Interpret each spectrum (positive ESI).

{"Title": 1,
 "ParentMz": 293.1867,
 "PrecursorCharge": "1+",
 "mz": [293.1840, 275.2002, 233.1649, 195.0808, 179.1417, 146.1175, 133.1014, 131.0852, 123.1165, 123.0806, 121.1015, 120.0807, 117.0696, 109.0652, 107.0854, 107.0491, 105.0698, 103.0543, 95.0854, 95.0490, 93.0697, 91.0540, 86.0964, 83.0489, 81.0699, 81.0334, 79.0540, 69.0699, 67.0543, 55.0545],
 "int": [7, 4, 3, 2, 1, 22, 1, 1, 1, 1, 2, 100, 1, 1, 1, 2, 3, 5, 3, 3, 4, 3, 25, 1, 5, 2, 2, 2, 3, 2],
 "assignment": ["C16H25N2O3+ precursor", "", "", "", "", "C7H16NO2+", "", "", "", "", "", "C8H10N+", "", "", "", "", "", "C8H7+", "", "", "C7H9+", "", "C5H12N+", "", "C6H9+", "", "", "", "", ""]}
ID: C16H25N2O3+; most likely C16H24N2O3 as [M+H]+. No structure assigned. Class: Carboxylic acids and derivatives. (p = 0.97). tR 4.7 min.
Structure candidates for C16H24N2O3 [M+H]+, most likely first: 0.46 COC(=O)C(CC(C)C)NC(=O)C(N)Cc1ccccc1; 0.07 COC(=O)C(Cc1ccccc1)NC(=O)C(N)CC(C)C; 0.03 CCC(C)C(NC(=O)C(N)Cc1ccccc1)C(=O)OC (in silico); 0.44 not listed

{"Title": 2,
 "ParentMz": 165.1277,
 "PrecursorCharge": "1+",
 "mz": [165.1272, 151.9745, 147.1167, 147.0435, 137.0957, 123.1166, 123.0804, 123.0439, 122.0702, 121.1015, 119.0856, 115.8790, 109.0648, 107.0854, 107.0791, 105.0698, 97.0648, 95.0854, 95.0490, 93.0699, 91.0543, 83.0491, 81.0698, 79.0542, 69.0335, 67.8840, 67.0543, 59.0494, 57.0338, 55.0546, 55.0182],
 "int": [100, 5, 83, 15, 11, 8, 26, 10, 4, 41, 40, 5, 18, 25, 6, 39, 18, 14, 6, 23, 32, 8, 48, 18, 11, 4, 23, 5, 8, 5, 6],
 "assignment": ["C11H17O+ precursor", "", "C11H15+ loss of H2O", "", "C9H13O+ loss of C2H4", "C9H15+ loss of C2H2O", "C8H11O+ loss of C3H6", "", "", "C9H13+ loss of C2H4O", "C9H11+ loss of C2H6O", "", "C7H9O+ loss of C4H8", "C8H11+ loss of C3H6O", "", "C8H9+ loss of C3H8O", "C6H9O+ loss of C5H8", "C7H11+ loss of C4H6O", "C6H7O+ loss of C5H10", "C7H9+ loss of C4H8O", "C7H7+ loss of C4H10O", "C5H7O+ loss of C6H10", "C6H9+ loss of C5H8O", "C6H7+ loss of C5H10O", "C4H5O+ loss of C7H12", "", "C5H7+ loss of C6H10O", "C3H7O+", "C3H5O+", "C4H7+", "C3H3O+"]}
ID: The ion is C11H17O+. (p = 1.00). tR 4.7 min.

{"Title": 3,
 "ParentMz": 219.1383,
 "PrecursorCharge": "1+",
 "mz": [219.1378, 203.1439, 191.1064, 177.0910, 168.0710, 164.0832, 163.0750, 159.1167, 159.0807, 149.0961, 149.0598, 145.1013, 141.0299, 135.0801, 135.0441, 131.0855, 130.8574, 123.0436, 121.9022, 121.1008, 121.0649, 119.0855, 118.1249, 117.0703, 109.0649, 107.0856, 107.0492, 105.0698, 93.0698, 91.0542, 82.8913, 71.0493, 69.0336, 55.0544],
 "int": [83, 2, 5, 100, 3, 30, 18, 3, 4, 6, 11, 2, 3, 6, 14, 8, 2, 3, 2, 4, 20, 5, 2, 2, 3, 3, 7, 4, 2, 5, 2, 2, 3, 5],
 "assignment": ["C14H19O2+ precursor", "", "C12H15O2+ loss of C2H4", "C11H13O2+ loss of C3H6", "", "C10H12O2+•", "C10H11O2+ loss of C4H8", "", "", "C10H13O+ loss of C4H6O", "C9H9O2+ loss of C5H10", "", "", "C9H11O+ loss of C5H8O", "C8H7O2+ loss of C6H12", "C10H11+ loss of C4H8O2", "", "", "", "", "C8H9O+ loss of C6H10O", "C9H11+", "", "", "", "", "C7H7O+", "", "", "C7H7+", "", "", "", "C4H7+"]}
ID: The ion is C14H19O2+. (p = 0.99). tR 4.7 min.
Structure candidates for C14H18O2 [M+H]+, most likely first: 0.12 2,2,7,7-tetramethyl-3,6-dihydrofuro[3,2-g][1]benzofuran, CC1(C)Cc2ccc3c(c2O1)OC(C)(C)C3; 0.05 3,8-dimethyl-2,3,4,7,8,9-hexahydropyrano[2,3-g]chromene, CC1COc2cc3c(cc2C1)OCC(C)C3; 0.04 2,2-dimethyl-7-(2-methylprop-2-enoxy)-3H-1-benzofuran, C=C(C)COc1cccc2c1OC(C)(C)C2; 0.79 not listed

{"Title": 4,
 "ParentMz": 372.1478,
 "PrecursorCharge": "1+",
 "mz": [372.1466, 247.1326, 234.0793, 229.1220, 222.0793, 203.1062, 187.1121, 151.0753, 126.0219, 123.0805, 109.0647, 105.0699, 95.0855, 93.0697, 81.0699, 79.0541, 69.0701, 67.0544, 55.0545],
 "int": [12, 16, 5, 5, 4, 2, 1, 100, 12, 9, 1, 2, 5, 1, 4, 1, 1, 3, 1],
 "assignment": ["C17H26NO6S+ precursor", "C15H19O3+", "C9H16NO4S+", "C15H17O2+", "C8H16NO4S+", "", "", "C9H11O2+", "C2H8NO3S+", "C8H11O+", "", "", "C7H11+", "", "", "", "", "", ""]}
ID: C17H26NO6S+; most likely C17H25NO6S as [M+H]+. No structure assigned. Class: Benzopyrans. (p = 0.99). tR 4.7 min.
Structure candidates for C17H25NO6S [M+H]+, most likely first: 0.20 Cc1c(O)cc2c(c1C)OC(C)(CCC(=O)NCCS(=O)(=O)O)CC2 (in silico); 0.80 not listed

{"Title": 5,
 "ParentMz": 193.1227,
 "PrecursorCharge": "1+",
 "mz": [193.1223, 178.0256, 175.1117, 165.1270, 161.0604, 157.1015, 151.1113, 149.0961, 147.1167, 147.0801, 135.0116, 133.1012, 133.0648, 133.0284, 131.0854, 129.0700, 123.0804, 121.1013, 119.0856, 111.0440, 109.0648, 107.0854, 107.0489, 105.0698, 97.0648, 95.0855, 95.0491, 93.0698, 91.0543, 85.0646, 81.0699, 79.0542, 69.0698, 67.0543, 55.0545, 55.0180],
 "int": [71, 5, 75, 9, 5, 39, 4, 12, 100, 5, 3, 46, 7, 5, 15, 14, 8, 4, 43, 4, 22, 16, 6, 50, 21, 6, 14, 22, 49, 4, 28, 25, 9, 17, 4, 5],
 "assignment": ["C12H17O2+ precursor", "", "C12H15O+ loss of H2O", "C11H17O+ loss of CO", "", "C12H13+ loss of 2 H2O", "", "C10H13O+ loss of C2H4O", "C11H15+ loss of CH2O2", "C10H11O+ loss of C2H6O", "", "C10H13+ loss of C2H4O2", "C9H9O+ loss of C3H8O", "", "C10H11+ loss of C2H6O2", "C10H9+ loss of C2H8O2", "C8H11O+ loss of C4H6O", "C9H13+ loss of C3H4O2", "C9H11+ loss of C3H6O2", "", "C7H9O+ loss of C5H8O", "C8H11+ loss of C4H6O2", "C7H7O+ loss of C5H10O", "C8H9+ loss of C4H8O2", "C6H9O+ loss of C6H8O", "C7H11+ loss of C5H6O2", "C6H7O+ loss of C6H10O", "C7H9+", "C7H7+", "C5H9O+", "C6H9+", "C6H7+", "C5H9+", "C5H7+", "", "C3H3O+"]}
ID: The ion is C12H17O2+. Possibly formed in the source. (p = 1.00). tR 4.7 min.

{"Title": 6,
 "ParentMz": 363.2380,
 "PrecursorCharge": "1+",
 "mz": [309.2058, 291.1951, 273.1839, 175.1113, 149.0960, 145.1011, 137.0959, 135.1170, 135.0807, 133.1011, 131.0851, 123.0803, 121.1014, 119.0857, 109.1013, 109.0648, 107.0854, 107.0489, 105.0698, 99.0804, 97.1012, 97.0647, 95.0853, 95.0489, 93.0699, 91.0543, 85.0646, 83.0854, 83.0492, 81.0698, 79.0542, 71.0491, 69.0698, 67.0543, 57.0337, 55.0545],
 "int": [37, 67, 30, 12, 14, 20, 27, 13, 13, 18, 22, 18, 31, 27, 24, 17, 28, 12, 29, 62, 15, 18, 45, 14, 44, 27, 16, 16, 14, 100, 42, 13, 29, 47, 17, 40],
 "assignment": ["C18H29O4+ loss of 3 H2O", "C18H27O3+ loss of H8O4", "C18H25O2+ loss of H10O5", "C12H15O+", "C10H13O+", "C11H13+", "C9H13O+", "C10H15+", "C9H11O+", "C10H13+", "C10H11+", "C8H11O+", "C9H13+", "C9H11+", "C8H13+", "C7H9O+", "C8H11+", "C7H7O+", "C8H9+", "C6H11O+", "C7H13+", "C6H9O+", "C7H11+", "C6H7O+", "C7H9+", "C7H7+", "C5H9O+", "C6H11+", "C5H7O+", "C6H9+", "C6H7+", "C4H7O+", "C5H9+", "C5H7+", "C3H5O+", "C4H7+"]}
ID: C18H35O7+; most likely C18H34O7 as [M+H]+. No structure assigned. (p = 0.97). tR 4.7 min.

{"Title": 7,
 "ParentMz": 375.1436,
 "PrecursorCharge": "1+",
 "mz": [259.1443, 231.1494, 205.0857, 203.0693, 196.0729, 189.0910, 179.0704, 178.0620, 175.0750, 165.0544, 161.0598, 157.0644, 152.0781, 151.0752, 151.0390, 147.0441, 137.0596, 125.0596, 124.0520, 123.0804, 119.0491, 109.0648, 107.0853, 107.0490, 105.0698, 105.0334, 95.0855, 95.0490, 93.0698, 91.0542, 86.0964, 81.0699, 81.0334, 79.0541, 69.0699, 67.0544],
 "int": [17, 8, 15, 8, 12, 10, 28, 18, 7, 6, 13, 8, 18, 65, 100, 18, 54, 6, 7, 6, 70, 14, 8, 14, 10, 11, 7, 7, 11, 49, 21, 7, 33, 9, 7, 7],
 "assignment": ["", "", "C12H13O3+", "C12H11O3+", "C10H12O4+•", "C12H13O2+", "C10H11O3+", "C10H10O3+•", "C11H11O2+", "C9H9O3+", "C10H9O2+", "C11H9O+", "", "C9H11O2+", "C8H7O3+", "C9H7O2+", "C8H9O2+", "C7H9O2+", "", "C8H11O+", "C8H7O+", "C7H9O+", "C8H11+", "C7H7O+", "C8H9+", "C7H5O+", "C7H11+", "C6H7O+", "C7H9+", "C7H7+", "", "C6H9+", "C5H5O+", "C6H7+", "C5H9+", "C5H7+"]}
ID: Formula only (level 4): ion C20H23O7+; adduct uncertain. tR 4.7 min.

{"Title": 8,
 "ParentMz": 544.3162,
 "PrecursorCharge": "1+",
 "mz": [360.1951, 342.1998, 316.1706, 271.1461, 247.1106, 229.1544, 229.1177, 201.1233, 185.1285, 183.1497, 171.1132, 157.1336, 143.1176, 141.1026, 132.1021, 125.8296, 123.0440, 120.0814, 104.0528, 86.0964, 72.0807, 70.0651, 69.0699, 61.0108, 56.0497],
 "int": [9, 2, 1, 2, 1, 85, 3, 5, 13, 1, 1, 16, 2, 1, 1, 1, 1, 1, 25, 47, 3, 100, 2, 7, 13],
 "assignment": ["C16H30N3O4S+", "", "", "", "", "C11H21N2O3+", "", "C9H17N2O3+", "C9H17N2O2+", "", "", "C8H17N2O+", "", "", "", "", "", "", "C4H10NS+", "C5H12N+", "", "C4H8N+", "", "C2H5S+", "C3H6N+"]}
ID: C25H46N5O6S+; most likely C25H45N5O6S as [M+H]+. No structure assigned. Class: Polypeptides. (p = 0.97). tR 4.7 min.

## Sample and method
Source: Mus musculus
MS platform: Q Exactive
Title: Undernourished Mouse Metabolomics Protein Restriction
